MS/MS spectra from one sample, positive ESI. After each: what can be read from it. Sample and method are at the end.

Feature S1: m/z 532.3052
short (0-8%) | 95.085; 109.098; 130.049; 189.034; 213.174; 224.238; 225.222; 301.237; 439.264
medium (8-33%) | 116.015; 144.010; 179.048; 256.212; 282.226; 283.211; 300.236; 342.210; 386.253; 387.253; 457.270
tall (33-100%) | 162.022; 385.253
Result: C25H46N3O7S+; most likely C25H45N3O7S as [M+H]+. No structure assigned. Observed at 6.2 min.

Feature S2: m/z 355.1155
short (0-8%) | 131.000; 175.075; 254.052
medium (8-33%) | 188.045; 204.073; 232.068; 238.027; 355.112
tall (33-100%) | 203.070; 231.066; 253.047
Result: C18H20NaO6+; most likely C18H20O6 as [M+Na]+. No structure assigned. This ion alone may not settle the call. Observed at 6.2 min.

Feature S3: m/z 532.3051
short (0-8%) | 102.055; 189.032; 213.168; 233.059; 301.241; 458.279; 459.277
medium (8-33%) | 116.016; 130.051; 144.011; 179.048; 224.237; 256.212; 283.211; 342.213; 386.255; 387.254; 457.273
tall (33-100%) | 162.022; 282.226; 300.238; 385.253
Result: C25H46N3O7S+; most likely C25H45N3O7S as [M+H]+. No structure assigned. Likely class: Carboxylic acids and derivatives. Observed at 6.3 min.

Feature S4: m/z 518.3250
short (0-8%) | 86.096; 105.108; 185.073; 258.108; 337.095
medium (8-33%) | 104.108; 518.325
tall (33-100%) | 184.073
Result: LPC 18:3, C26H48NO7P, [M+H]+; lysophosphatidylcholine by its class-specific fragments. The chain is known only by its carbons and double bonds. Observed at 6.5 min.

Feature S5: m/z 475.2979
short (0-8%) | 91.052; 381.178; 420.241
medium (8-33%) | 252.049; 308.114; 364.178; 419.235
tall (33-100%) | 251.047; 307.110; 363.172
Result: C28H44O4P+; most likely C28H43O4P as [M+H]+. No structure assigned. Observed at 8.3 min.
Candidates for C28H43O4P [M+H]+, with the chance of each: 30% bis(2,4-ditert-butylphenyl) hydrogen phosphate, CC(C)(C)c1ccc(OP(=O)(O)Oc2ccc(C(C)(C)C)cc2C(C)(C)C)c(C(C)(C)C)c1; 7% bis(2,6-ditert-butylphenyl) hydrogen phosphate, CC(C)(C)c1cccc(C(C)(C)C)c1OP(=O)(O)Oc1c(C(C)(C)C)cccc1C(C)(C)C; 4% CC(C)(C)CC(C)(C)c1ccc(OP(=O)(O)Oc2ccc(C(C)(C)CC(C)(C)C)cc2)cc1; 3% bis(3,5-ditert-butylphenyl) hydrogen phosphate, CC(C)(C)c1cc(OP(=O)(O)Oc2cc(C(C)(C)C)cc(C(C)(C)C)c2)cc(C(C)(C)C)c1; 56% other

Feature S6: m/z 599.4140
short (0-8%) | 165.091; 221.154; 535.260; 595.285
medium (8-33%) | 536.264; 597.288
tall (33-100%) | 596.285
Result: No confident match or formula. Observed at 8.8 min.

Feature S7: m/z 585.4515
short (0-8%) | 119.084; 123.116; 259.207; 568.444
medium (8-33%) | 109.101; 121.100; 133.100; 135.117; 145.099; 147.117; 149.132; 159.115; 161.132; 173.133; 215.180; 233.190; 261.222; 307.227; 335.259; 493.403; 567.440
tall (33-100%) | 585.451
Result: Composition C37H61O5+; not identified further. Observed at 9.2 min.

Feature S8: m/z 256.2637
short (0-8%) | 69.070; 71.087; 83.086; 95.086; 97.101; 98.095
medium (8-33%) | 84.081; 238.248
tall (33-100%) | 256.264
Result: C16H34NO+; most likely C16H33NO as [M+H]+. No structure assigned. Observed at 9.2 min.

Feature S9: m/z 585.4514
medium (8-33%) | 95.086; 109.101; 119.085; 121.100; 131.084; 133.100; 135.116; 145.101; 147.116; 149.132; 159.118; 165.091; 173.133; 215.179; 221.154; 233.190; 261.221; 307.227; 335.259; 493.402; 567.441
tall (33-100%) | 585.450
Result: Composition C37H61O5+; not identified further. Observed at 9.2 min.

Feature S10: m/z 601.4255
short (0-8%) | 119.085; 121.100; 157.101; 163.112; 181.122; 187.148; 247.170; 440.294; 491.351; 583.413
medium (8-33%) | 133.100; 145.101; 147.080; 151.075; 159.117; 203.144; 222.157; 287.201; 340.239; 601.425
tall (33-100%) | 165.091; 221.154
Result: Composition C40H57O4+; not identified further. Observed at 9.3 min.

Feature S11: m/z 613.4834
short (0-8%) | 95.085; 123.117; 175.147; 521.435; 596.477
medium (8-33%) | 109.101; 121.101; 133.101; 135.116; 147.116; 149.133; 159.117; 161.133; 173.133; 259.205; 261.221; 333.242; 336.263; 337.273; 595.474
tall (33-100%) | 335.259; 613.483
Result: C39H65O5+; most likely C39H64O5 as [M+H]+. No structure assigned. Likely class: Glycerolipids. Observed at 9.6 min.

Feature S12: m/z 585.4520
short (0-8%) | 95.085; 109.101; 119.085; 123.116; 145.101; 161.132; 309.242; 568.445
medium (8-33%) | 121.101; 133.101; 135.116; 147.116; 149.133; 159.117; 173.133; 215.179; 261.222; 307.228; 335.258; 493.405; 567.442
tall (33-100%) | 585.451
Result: Ion formula probably C37H61O5+. Observed at 9.8 min.

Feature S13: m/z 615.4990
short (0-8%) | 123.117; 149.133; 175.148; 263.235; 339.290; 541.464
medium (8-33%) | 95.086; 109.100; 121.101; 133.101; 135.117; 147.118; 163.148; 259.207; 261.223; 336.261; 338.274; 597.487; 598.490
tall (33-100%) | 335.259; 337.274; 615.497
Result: Ion formula probably C39H67O5+. Observed at 9.9 min.

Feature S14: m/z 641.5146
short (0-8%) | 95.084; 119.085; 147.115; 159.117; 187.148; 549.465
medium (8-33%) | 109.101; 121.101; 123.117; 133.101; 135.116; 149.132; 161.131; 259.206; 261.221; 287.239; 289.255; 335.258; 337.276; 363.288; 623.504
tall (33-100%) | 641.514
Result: C41H69O5+; most likely C41H68O5 as [M+H]+. No structure assigned. Observed at 10.1 min.

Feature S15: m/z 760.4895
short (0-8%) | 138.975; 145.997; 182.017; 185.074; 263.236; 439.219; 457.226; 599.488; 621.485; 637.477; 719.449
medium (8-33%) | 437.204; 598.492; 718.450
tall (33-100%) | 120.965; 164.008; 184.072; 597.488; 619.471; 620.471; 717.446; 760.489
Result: Composition C41H72NNaO8P+; not identified further. Observed at 10.1 min.

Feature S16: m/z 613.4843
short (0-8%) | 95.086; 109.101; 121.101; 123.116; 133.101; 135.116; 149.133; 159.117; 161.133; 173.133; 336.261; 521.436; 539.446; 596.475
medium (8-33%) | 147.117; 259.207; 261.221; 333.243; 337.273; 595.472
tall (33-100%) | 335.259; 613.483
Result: C39H65O5+; most likely C39H64O5 as [M+H]+. No structure assigned. Observed at 10.1 min.

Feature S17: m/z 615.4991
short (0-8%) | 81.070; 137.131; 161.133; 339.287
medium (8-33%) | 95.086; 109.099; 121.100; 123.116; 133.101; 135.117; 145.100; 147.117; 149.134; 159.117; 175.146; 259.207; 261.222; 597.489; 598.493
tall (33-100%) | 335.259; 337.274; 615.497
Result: Ion formula probably C39H67O5+. Observed at 10.5 min.

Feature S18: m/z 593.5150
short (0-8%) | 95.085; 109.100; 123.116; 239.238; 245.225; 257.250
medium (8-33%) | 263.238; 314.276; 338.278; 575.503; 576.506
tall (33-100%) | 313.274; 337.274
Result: C37H69O5+; most likely C37H68O5 as [M+H]+. No structure assigned. Observed at 10.6 min.

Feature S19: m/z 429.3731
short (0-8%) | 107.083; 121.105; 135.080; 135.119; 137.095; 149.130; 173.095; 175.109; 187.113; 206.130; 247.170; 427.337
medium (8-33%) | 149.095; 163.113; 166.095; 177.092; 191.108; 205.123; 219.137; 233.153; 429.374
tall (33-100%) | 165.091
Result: Composition C29H49O2+; not identified further. Likely class: Prenol lipids. Observed at 10.6 min.
Candidates for C29H48O2 [M+H]+, with the chance of each: 26% Cc1c(C)c2c(c(C)c1O)CCC(C)(C=CCC(C)CCCC(C)CCCC(C)C)O2; 74% other

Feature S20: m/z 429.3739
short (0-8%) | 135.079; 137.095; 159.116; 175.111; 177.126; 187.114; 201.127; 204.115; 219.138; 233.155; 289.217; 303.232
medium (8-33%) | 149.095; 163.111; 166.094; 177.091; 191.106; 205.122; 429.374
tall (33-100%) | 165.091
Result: Composition C29H49O2+; not identified further. Observed at 10.7 min.
Candidates, with the chance of each: 12% Cc1c(C)c2c(c(C)c1O)C=CC(C)(CCCC(C)CCCC(C)CCCC(C)C)O2 as [M+H]+; 9% Tocopherylquinone, CC1=C(C)C(=O)C(CCC(C)(O)CCCC(C)CCCC(C)CCCC(C)C)=C(C)C1=O as [M+H-H2O]+; 4% Cc1c(C)c2c(c(C)c1O)CCC(C)(CCCC(C)CCCC(C)CCCC(C)(C)O)O2 as [M+H-H2O]+; 3% 13-hydroxy-alpha-tocopherol, Cc1c(C)c2c(c(C)c1O)CCC(C)(CCCC(C)CCCC(C)CCCC(C)CO)O2 as [M+H-H2O]+; 72% other

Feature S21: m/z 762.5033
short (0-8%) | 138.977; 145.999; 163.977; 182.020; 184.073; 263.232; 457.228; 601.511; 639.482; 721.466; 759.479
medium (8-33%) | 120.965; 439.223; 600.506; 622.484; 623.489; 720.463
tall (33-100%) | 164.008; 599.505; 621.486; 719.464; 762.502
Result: Composition C41H74NNaO8P+; not identified further. Observed at 10.9 min.

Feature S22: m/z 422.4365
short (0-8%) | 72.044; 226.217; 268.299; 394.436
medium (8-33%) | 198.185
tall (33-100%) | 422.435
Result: Composition C28H56NO+; not identified further. Observed at 11.4 min.

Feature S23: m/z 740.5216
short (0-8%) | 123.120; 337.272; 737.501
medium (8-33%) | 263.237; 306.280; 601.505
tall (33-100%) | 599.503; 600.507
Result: [M+H]+ of PE 36:4, C41H74NO8P (rule-based lipid annotation). Observed at 11.4 min.

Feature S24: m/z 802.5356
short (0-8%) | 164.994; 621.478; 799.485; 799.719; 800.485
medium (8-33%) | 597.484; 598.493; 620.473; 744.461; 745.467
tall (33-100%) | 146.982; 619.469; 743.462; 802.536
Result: Lipid PC 36:5 (C44H78NO8P, [M+Na]+); chains and positions are not fixed. Observed at 11.7 min.

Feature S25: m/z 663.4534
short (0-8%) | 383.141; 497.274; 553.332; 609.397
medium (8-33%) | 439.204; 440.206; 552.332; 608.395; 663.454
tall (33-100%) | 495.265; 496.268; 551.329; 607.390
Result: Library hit: Tris(2,4-di-tert-butylphenyl)phosphate; C42H63O4P; [M+H]+; CC(C)(C)c1ccc(OP(=O)(Oc2ccc(C(C)(C)C)cc2C(C)(C)C)Oc2ccc(C(C)(C)C)cc2C(C)(C)C)c(C(C)(C)C)c1. Observed at 11.8 min.

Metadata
Source given for the study: food metagenome
Mass spectrometer: maXis
Study design: Global FoodOmics survey of fruit and vegetable metabolomes from many different foods, extracted with ethanol and profiled by untargeted LC-MS/MS. Each food item is a separate sample, with blanks and a standard mix as controls.
Material: cilantro
Extract: ethanol
Treatment: raw
Method: dilution 1x
Study: GFOP - Food - Plate16 fruit/veg
